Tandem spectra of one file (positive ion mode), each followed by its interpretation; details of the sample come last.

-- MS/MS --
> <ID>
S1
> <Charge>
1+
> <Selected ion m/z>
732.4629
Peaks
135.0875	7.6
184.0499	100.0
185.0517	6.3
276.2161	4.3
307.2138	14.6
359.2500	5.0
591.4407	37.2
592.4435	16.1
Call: [M+H]+ of PE 36:8, C41H66NO8P (rule-based lipid annotation). Eluted at 4.1 min.

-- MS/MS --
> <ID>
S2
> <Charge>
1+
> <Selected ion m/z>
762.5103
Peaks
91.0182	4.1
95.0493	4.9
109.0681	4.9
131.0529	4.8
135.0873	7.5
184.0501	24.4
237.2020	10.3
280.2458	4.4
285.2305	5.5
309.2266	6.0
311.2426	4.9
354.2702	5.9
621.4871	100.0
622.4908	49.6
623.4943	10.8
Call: Fragments are those of a phosphatidylethanolamine. Mass fits PE 38:7, C43H72NO8P, as [M+H]+. Eluted at 4.8 min.

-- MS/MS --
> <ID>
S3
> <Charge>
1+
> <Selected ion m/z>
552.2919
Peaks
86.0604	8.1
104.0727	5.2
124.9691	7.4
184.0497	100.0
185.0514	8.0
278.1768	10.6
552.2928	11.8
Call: Formula only (level 4): C29H35F2N7O2, [M+H]+. Eluted at 2.7 min.

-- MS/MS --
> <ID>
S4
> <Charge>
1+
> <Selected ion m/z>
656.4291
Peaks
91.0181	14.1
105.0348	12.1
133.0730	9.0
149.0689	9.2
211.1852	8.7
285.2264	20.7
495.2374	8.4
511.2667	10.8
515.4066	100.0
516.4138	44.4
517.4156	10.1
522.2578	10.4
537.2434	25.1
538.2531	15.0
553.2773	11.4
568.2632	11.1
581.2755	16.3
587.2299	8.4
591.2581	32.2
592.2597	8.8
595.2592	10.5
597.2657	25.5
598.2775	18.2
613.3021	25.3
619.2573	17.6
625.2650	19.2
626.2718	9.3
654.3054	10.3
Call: phosphatidylethanolamine; PE 30:4; C35H62NO8P; [M+H]+. Eluted at 4.1 min.

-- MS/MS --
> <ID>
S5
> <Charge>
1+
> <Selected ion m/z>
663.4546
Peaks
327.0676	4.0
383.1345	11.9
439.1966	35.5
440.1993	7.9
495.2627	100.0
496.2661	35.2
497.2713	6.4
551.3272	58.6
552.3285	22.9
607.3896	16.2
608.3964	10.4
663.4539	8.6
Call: Neutral formula C42H63O4P ([M+H]+); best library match Tris(2,4-di-tert-butylphenyl)phosphate, SMILES CC(C)(C)c1ccc(OP(=O)(Oc2ccc(C(C)(C)C)cc2C(C)(C)C)Oc2ccc(C(C)(C)C)cc2C(C)(C)C)c(C(C)(C)C)c1. Compound class: Organic phosphoric acids and derivatives. Eluted at 8.4 min.

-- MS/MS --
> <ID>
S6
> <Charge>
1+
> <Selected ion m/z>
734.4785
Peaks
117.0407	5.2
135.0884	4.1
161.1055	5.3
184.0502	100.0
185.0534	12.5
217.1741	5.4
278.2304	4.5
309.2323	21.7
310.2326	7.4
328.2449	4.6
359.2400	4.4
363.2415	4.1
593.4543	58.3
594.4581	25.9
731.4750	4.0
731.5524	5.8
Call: Level 3: PE 36:7 | C41H68NO8P | [M+H]+. Eluted at 4.3 min.

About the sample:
Organism or sample type: Pseudo-nitzschia multistriata
Mass spectrometer: impact HD
Sample metadata: material: cells (endometabolome)
Title: Pseudo-nitzschia multistriata
